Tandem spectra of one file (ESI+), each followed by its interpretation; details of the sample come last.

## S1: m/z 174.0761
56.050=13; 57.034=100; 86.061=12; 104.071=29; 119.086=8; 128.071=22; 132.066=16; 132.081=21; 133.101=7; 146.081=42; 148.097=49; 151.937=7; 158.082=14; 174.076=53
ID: Ion formula C7H12NO4+; adduct and structure open. (p = 0.98). tR 439 s.
Peak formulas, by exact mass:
  56.050: C3H6N+
  57.034: C3H5O+
  86.061: C4H8NO+ loss of C3H4O3
  104.071: C4H10NO2+ loss of C3H2O2
  128.071: C6H10NO2+ loss of CH2O2
  132.066: C5H10NO3+ loss of C2H2O
  146.081: C6H12NO3+ loss of CO
  174.076: C7H12NO4+ (precursor)

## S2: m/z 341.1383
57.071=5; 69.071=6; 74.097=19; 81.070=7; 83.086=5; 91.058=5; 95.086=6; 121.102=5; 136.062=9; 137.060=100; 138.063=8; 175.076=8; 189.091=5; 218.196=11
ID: Ion formula C20H21O5+; adduct and structure open. (p = 1.00). tR 439 s.
Peak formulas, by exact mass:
  57.071: C4H9+
  69.071: C5H9+
  81.070: C6H9+
  83.086: C6H11+
  95.086: C7H11+
  137.060: C8H9O2+
  175.076: C11H11O2+
  189.091: C12H13O2+

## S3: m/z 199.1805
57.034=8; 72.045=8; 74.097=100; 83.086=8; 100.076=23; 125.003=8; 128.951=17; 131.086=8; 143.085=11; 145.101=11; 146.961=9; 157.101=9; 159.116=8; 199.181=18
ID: C11H23N2O+; most likely C11H22N2O as [M+H]+. No structure assigned. Likely class: Organic carbonic acids and derivatives. (p = 0.93). tR 441 s.
Ranked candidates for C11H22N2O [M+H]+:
  3-cyclohexyl-1,1-diethylurea, CCN(CC)C(=O)NC1CCCCC1, p=0.45
  none of these, p=0.55
Peak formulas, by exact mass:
  57.034: C3H5O+
  72.045: C3H6NO+
  74.097: C4H12N+
  83.086: C6H11+
  100.076: C5H10NO+ loss of C6H13N
  199.181: C11H23N2O+ (precursor)

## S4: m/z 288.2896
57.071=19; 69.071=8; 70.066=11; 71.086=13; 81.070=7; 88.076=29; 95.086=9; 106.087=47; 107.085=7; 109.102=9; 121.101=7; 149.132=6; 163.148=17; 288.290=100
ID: Ion formula C17H38NO2+; adduct and structure open. (p = 1.00). tR 443 s.
Peak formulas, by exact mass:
  57.071: C4H9+
  69.071: C5H9+
  71.086: C5H11+
  81.070: C6H9+
  95.086: C7H11+
  107.085: C8H11+
  109.102: C8H13+
  149.132: C11H17+
  288.290: C17H38NO2+ (precursor)

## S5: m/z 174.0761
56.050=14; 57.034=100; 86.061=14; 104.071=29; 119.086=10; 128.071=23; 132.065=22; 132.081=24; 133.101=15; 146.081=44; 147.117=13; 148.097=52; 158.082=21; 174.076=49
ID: Ion formula C7H12NO4+; adduct and structure open. (p = 0.98). tR 447 s.
Peak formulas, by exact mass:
  56.050: C3H6N+
  57.034: C3H5O+
  86.061: C4H8NO+ loss of C3H4O3
  104.071: C4H10NO2+ loss of C3H2O2
  128.071: C6H10NO2+ loss of CH2O2
  132.065: C5H10NO3+ loss of C2H2O
  146.081: C6H12NO3+ loss of CO
  174.076: C7H12NO4+ (precursor)

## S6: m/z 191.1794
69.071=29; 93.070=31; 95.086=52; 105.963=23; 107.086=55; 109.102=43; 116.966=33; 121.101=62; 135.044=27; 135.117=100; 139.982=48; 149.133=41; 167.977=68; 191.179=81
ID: Ion formula C14H23+; adduct and structure open. (p = 0.98). tR 448 s.
Peak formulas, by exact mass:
  69.071: C5H9+
  93.070: C7H9+ loss of C7H14
  95.086: C7H11+ loss of C7H12
  107.086: C8H11+ loss of C6H12
  109.102: C8H13+ loss of C6H10
  149.133: C11H17+ loss of C3H6
  191.179: C14H23+ (precursor)

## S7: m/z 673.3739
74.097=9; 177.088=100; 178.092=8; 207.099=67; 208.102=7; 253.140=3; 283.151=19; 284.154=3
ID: Not annotated. tR 449 s.

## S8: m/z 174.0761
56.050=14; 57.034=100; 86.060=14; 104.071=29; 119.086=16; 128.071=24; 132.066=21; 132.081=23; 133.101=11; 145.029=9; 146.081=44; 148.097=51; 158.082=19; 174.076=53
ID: Ion formula C7H12NO4+; adduct and structure open. (p = 0.98). tR 453 s.
Peak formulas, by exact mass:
  56.050: C3H6N+
  57.034: C3H5O+
  86.060: C4H8NO+ loss of C3H4O3
  104.071: C4H10NO2+ loss of C3H2O2
  128.071: C6H10NO2+ loss of CH2O2
  132.066: C5H10NO3+ loss of C2H2O
  146.081: C6H12NO3+ loss of CO
  174.076: C7H12NO4+ (precursor)

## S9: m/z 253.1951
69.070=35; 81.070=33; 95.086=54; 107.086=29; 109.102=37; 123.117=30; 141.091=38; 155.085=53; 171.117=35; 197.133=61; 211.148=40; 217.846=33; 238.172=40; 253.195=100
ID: Ion formula C19H25+; adduct and structure open. (p = 1.00). tR 453 s.
Peak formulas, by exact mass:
  69.070: C5H9+
  81.070: C6H9+
  95.086: C7H11+
  107.086: C8H11+
  109.102: C8H13+
  155.085: C12H11+ loss of C7H14
  171.117: C13H15+ loss of C6H10
  197.133: C15H17+ loss of C4H8
  211.148: C16H19+ loss of C3H6
  238.172: C18H22+•
  253.195: C19H25+ (precursor)

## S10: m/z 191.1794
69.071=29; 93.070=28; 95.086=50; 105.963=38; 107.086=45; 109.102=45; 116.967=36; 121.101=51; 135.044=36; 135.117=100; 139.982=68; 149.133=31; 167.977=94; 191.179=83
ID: Ion formula C14H23+; adduct and structure open. (p = 0.98). tR 454 s.
Peak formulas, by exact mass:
  69.071: C5H9+
  93.070: C7H9+ loss of C7H14
  95.086: C7H11+ loss of C7H12
  107.086: C8H11+ loss of C6H12
  109.102: C8H13+ loss of C6H10
  149.133: C11H17+ loss of C3H6
  191.179: C14H23+ (precursor)

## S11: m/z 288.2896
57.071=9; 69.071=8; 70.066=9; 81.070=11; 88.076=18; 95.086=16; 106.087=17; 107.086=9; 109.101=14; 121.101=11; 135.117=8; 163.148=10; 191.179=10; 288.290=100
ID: Ion formula C17H38NO2+; adduct and structure open. (p = 1.00). tR 454 s.
Peak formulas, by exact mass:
  57.071: C4H9+
  69.071: C5H9+
  81.070: C6H9+
  95.086: C7H11+
  107.086: C8H11+
  109.101: C8H13+
  288.290: C17H38NO2+ (precursor)

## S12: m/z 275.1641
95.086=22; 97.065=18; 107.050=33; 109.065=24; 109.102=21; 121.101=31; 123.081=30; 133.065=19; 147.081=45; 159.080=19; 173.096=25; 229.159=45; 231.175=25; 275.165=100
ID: Ion formula C17H23O3+; adduct and structure open. Likely class: Prenol lipids. (p = 1.00). tR 455 s.
Peak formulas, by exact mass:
  95.086: C7H11+
  97.065: C6H9O+
  107.050: C7H7O+
  109.065: C7H9O+
  109.102: C8H13+
  123.081: C8H11O+
  133.065: C9H9O+
  147.081: C10H11O+
  159.080: C11H11O+
  173.096: C12H13O+
  229.159: C16H21O+ loss of CH2O2
  231.175: C16H23O+ loss of CO2
  275.165: C17H23O3+ (precursor)

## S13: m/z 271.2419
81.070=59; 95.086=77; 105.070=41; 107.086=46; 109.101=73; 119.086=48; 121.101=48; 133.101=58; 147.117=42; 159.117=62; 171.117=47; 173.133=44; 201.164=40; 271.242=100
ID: Ion formula C20H31+; adduct and structure open. (p = 1.00). tR 460 s.
Peak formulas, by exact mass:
  81.070: C6H9+
  95.086: C7H11+
  105.070: C8H9+
  107.086: C8H11+
  109.101: C8H13+
  119.086: C9H11+
  171.117: C13H15+
  173.133: C13H17+ loss of C7H14
  201.164: C15H21+ loss of C5H10
  271.242: C20H31+ (precursor)

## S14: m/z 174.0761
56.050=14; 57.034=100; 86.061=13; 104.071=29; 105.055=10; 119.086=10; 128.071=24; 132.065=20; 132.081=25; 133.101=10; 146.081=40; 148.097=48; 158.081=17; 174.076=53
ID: Ion formula C7H12NO4+; adduct and structure open. (p = 0.98). tR 460 s.
Peak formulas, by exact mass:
  56.050: C3H6N+
  57.034: C3H5O+
  86.061: C4H8NO+ loss of C3H4O3
  104.071: C4H10NO2+ loss of C3H2O2
  105.055: C4H9O3+ loss of C3H3NO
  128.071: C6H10NO2+ loss of CH2O2
  132.065: C5H10NO3+ loss of C2H2O
  146.081: C6H12NO3+ loss of CO
  174.076: C7H12NO4+ (precursor)

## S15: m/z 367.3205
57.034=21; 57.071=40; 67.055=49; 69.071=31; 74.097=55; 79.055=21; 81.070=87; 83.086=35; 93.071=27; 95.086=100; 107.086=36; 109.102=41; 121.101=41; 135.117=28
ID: Ion formula C23H43O3+; adduct and structure open. (p = 0.98). tR 462 s.
Peak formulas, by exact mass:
  57.034: C3H5O+
  57.071: C4H9+
  67.055: C5H7+
  69.071: C5H9+
  79.055: C6H7+
  81.070: C6H9+
  83.086: C6H11+
  93.071: C7H9+
  95.086: C7H11+
  107.086: C8H11+
  109.102: C8H13+

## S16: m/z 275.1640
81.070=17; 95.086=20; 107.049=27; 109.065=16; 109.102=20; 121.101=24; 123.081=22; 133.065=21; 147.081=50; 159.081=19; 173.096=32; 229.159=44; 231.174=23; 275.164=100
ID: C17H23O3+; most likely C17H22O3 as [M+H]+. No structure assigned. Likely class: Prenol lipids. (p = 0.98). tR 462 s.
Ranked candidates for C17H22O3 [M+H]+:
  Podocarpic acid, CC1(C(=O)O)CCCC2(C)c3cc(O)ccc3CCC12, p=0.31
  CC1(C(=O)O)CCCC2(C)C3C=CC(=O)C=C3CCC12 (in silico), p=0.03
  none of these, p=0.66
Peak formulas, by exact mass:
  81.070: C6H9+
  95.086: C7H11+
  107.049: C7H7O+
  109.065: C7H9O+
  109.102: C8H13+
  123.081: C8H11O+
  133.065: C9H9O+
  147.081: C10H11O+
  159.081: C11H11O+
  173.096: C12H13O+
  229.159: C16H21O+ loss of CH2O2
  231.174: C16H23O+ loss of CO2
  275.164: C17H23O3+ (precursor)

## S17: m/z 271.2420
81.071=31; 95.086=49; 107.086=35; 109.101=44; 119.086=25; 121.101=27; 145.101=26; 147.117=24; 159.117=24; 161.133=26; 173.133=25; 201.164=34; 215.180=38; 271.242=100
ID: Ion formula C20H31+; adduct and structure open. (p = 1.00). tR 466 s.
Peak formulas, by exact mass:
  81.071: C6H9+
  95.086: C7H11+
  107.086: C8H11+
  109.101: C8H13+
  119.086: C9H11+
  161.133: C12H17+
  173.133: C13H17+ loss of C7H14
  201.164: C15H21+ loss of C5H10
  215.180: C16H23+ loss of C4H8
  271.242: C20H31+ (precursor)

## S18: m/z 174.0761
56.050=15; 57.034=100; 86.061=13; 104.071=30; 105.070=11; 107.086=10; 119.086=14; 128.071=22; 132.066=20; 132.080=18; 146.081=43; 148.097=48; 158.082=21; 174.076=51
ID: Ion formula C7H12NO4+; adduct and structure open. (p = 0.98). tR 466 s.
Peak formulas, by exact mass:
  56.050: C3H6N+
  57.034: C3H5O+
  86.061: C4H8NO+ loss of C3H4O3
  104.071: C4H10NO2+ loss of C3H2O2
  128.071: C6H10NO2+ loss of CH2O2
  132.066: C5H10NO3+ loss of C2H2O
  146.081: C6H12NO3+ loss of CO
  174.076: C7H12NO4+ (precursor)

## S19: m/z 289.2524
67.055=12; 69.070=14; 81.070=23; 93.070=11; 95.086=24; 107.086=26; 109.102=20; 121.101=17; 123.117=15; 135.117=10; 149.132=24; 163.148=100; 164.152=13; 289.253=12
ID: Ion formula C20H33O+; adduct and structure open. (p = 1.00). tR 467 s.
Peak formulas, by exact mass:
  67.055: C5H7+
  69.070: C5H9+
  81.070: C6H9+
  93.070: C7H9+
  95.086: C7H11+
  107.086: C8H11+
  109.102: C8H13+
  149.132: C11H17+
  163.148: C12H19+
  289.253: C20H33O+ (precursor)

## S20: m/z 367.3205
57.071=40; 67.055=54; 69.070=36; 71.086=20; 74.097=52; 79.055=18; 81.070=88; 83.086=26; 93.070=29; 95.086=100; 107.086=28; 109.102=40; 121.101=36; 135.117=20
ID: Ion formula C23H43O3+; adduct and structure open. (p = 0.98). tR 467 s.
Peak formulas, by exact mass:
  57.071: C4H9+
  67.055: C5H7+
  69.070: C5H9+
  71.086: C5H11+
  79.055: C6H7+
  81.070: C6H9+
  83.086: C6H11+
  93.070: C7H9+
  95.086: C7H11+
  107.086: C8H11+
  109.102: C8H13+

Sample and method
Source given for the study: environmental samples
Instrument: Q Exactive HF
Preparation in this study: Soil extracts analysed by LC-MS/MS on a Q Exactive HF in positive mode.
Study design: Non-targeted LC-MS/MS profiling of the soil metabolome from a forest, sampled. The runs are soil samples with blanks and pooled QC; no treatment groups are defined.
Material: forest soil
Setting: forest
Method: positive mode LC-MS/MS, Q Exactive HF
Study: Tuebingen Forest Soil Meta-Metabolome
Keywords: Soil, Meta-Metabolome
